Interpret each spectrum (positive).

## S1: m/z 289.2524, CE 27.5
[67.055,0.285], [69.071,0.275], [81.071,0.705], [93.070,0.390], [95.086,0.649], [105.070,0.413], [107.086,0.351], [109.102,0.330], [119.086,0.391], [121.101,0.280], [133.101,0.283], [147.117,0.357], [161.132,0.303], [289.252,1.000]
Composition C20H33O+; not identified further.

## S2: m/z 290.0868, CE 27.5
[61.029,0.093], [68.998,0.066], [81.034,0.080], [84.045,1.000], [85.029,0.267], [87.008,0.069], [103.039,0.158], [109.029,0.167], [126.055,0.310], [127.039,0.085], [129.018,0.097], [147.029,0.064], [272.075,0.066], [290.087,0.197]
Composition C11H16NO8+; not identified further.

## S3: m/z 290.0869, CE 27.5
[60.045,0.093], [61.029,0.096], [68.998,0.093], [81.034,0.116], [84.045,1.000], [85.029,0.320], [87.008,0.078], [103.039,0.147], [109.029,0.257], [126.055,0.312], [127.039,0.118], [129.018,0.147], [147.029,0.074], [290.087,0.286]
Composition C11H16NO8+; not identified further.

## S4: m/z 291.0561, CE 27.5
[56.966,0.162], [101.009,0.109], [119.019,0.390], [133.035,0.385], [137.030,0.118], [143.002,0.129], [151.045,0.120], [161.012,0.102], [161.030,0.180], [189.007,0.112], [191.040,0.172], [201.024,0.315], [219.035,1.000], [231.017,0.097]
Unknown.

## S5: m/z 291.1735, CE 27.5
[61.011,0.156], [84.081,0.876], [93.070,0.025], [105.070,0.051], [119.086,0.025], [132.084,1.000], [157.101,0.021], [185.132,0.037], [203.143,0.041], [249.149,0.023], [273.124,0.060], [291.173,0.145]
Ion C13H27N2O3S+, likely [M+H]+ of C13H26N2O3S; structure open.

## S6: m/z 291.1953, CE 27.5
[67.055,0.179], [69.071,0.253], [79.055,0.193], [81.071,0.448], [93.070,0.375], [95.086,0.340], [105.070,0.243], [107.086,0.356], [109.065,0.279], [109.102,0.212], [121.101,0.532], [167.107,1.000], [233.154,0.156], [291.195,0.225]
Composition C18H27O3+; not identified further.

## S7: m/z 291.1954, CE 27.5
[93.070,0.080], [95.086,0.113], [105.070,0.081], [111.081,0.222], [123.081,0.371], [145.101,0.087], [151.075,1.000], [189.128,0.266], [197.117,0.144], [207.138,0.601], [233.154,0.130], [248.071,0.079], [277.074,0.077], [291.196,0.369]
Composition C18H27O3+; not identified further.

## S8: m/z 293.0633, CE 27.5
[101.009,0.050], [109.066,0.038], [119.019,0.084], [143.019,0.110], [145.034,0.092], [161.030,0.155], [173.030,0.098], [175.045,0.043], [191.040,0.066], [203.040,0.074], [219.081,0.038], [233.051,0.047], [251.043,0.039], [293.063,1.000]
Unassigned.

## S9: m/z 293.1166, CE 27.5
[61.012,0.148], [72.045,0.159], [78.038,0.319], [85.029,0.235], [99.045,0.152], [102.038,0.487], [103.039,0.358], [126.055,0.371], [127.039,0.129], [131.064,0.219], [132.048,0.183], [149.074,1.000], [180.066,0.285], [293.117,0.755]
Composition C11H21N2O5S+; not identified further.

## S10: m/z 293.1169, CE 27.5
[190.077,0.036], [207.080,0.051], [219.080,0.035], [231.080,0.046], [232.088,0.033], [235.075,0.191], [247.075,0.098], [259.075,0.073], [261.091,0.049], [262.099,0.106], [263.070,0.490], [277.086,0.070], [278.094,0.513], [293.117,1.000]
Ion C19H17O3+, likely [M+H]+ of C19H16O3; structure open.

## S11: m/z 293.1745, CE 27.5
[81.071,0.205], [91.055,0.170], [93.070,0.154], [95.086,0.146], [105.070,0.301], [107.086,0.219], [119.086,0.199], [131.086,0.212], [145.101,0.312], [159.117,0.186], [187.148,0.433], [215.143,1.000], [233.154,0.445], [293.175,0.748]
Composition C17H25O4+; not identified further.

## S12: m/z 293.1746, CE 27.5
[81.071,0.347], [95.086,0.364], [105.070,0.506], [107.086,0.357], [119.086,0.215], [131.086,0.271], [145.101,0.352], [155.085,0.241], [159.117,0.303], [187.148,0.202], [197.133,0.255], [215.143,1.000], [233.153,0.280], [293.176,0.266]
Composition C17H25O4+; not identified further.

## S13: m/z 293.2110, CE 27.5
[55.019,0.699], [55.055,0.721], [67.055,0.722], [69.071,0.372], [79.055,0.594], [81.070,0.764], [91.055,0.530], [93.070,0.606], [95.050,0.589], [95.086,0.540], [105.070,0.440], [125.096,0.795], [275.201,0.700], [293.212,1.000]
Composition C18H29O3+; not identified further. Likely class: Fatty Acyls.

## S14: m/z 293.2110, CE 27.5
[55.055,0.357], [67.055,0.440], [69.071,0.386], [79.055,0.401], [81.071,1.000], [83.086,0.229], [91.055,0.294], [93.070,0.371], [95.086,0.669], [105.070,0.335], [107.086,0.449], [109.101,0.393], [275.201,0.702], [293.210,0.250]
Composition C18H29O3+; not identified further. Likely class: Fatty Acyls.

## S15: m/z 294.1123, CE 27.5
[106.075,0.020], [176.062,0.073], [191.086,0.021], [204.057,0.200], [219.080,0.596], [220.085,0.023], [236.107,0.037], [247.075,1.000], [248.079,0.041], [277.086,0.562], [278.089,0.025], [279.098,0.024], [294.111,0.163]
Composition C18H16NO3+; not identified further.

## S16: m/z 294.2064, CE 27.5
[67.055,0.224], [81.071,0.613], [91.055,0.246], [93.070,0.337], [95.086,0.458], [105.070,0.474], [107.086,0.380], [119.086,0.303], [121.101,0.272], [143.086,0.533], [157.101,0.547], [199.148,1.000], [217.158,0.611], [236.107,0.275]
Ion C17H28NO3+, likely [M+NH4]+ of C17H24O3; structure open.
Structure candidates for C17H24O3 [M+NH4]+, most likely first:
- CC(=O)OC1CCC2OC1C1C3CC(C4CCCC43)C21: 0.07
- CC(=O)OC1C2C(C=O)=CCC1(C)C1(C)CCCC21C: 0.03
- none of these: 0.90

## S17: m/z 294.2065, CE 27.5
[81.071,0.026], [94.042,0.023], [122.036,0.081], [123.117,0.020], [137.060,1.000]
Composition C17H28NO3+; not identified further. Likely class: Phenols.

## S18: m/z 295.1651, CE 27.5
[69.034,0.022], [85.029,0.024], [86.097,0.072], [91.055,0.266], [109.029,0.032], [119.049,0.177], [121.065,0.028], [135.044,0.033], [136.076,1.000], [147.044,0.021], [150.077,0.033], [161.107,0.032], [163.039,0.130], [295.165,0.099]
H-Tyr-Leu-OH, CC(C)CC(NC(=O)C(N)Cc1ccc(O)cc1)C(=O)O or a close isomer (C15H22N2O4, [M+H]+).
Structure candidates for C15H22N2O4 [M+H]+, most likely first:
- H-Tyr-Leu-OH, CC(C)CC(NC(=O)C(N)Cc1ccc(O)cc1)C(=O)O: 0.39
- H-Tyr-Ile-OH, CCC(C)C(NC(=O)C(N)Cc1ccc(O)cc1)C(=O)O: 0.09
- none of these: 0.52

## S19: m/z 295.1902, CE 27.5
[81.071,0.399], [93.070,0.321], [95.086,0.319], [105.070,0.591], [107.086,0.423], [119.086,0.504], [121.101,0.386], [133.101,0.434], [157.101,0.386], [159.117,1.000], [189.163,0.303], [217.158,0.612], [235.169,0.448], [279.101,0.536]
Composition C17H27O4+; not identified further.

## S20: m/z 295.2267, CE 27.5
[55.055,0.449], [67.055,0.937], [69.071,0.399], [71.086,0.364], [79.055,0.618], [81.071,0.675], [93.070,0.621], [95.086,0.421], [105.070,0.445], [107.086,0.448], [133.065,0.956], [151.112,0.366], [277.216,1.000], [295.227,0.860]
Composition C18H31O3+; not identified further.

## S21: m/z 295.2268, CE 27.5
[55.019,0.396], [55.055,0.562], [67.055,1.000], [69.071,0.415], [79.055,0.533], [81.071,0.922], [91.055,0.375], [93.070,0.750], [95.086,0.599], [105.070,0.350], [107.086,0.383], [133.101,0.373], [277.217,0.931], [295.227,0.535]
Composition C18H31O3+; not identified further.

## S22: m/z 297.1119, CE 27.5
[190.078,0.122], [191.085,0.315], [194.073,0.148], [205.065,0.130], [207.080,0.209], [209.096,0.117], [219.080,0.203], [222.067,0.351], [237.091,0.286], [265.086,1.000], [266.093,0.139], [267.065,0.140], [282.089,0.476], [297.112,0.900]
Composition C18H17O4+; not identified further.

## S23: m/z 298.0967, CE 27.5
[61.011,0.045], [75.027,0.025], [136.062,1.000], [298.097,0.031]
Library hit: 5'-methylthioadenosine; C11H15N5O3S; [M+H]+; CSCC1OC(n2cnc3c(N)ncnc32)C(O)C1O.

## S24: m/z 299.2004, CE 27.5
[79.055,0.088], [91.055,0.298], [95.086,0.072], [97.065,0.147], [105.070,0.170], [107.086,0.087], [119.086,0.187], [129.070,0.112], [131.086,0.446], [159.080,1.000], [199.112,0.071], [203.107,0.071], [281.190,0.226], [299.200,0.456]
Composition C20H27O2+; not identified further.

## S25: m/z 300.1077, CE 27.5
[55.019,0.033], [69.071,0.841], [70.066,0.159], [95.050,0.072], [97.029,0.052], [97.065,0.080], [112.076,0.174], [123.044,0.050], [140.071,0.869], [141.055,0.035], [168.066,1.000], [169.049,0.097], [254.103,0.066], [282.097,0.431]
Composition C13H18NO7+; not identified further.

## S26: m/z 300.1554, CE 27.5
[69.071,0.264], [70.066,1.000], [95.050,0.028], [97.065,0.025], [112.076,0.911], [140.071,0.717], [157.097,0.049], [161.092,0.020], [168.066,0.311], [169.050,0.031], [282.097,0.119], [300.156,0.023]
Ion C13H22N3O5+, likely [M+H]+ of C13H21N3O5; structure open.
Structure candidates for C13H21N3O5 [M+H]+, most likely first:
- COC(=O)C(CCC(N)=O)NC(=O)C1CCCN1C(C)=O (in silico): 0.20
- none of these: 0.80

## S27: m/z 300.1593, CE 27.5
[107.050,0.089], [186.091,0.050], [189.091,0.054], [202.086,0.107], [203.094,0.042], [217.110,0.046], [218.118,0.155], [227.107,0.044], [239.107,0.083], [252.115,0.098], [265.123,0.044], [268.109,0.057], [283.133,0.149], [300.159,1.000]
Composition C18H22NO3+; not identified further.

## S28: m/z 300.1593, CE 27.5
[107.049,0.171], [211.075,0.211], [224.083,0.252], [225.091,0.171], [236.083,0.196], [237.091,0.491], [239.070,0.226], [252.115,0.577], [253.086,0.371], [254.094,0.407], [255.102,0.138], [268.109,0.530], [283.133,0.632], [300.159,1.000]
Composition C18H22NO3+; not identified further.

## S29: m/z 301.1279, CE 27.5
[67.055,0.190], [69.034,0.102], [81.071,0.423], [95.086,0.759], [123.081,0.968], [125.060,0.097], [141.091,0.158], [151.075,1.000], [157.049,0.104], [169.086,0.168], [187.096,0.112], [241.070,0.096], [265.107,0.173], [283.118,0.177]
Composition C14H21O7+; not identified further.

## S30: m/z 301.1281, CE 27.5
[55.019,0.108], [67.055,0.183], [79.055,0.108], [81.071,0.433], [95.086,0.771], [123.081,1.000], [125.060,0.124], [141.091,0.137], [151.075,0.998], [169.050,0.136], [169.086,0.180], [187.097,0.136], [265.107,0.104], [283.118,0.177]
Composition C14H21O7+; not identified further.

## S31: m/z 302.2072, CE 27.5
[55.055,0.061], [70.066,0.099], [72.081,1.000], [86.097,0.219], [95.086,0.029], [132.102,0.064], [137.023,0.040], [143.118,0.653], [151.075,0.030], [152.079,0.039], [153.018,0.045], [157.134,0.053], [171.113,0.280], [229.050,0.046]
Ion C14H28N3O4+, likely [M+H]+ of C14H27N3O4; structure open.
Structure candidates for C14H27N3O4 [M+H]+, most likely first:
- Ala-Val-Ile, CCC(C)C(NC(=O)C(NC(=O)C(C)N)C(C)C)C(=O)O: 0.17
- Ala-Val-Leu, CC(C)CC(NC(=O)C(NC(=O)C(C)N)C(C)C)C(=O)O: 0.12
- none of these: 0.71

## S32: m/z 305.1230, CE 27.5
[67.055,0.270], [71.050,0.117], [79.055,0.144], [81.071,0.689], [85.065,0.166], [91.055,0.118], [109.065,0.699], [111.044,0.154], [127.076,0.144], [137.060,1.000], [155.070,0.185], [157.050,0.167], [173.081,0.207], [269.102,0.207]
Ion C13H21O8+, likely [M+H]+ of C13H20O8; structure open.

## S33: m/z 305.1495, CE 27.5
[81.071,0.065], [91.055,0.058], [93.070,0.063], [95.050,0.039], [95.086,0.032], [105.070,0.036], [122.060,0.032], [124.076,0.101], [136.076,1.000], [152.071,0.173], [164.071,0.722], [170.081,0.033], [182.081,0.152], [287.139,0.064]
Composition C16H21N2O4+; not identified further. Likely class: Pyridines and derivatives.

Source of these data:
Species named by the depositors: Liriodendron chinense
Acquired on: Q Exactive
Dataset: Reference metabolome of Liriodendron chinense, several tissues, redundant spectra removed
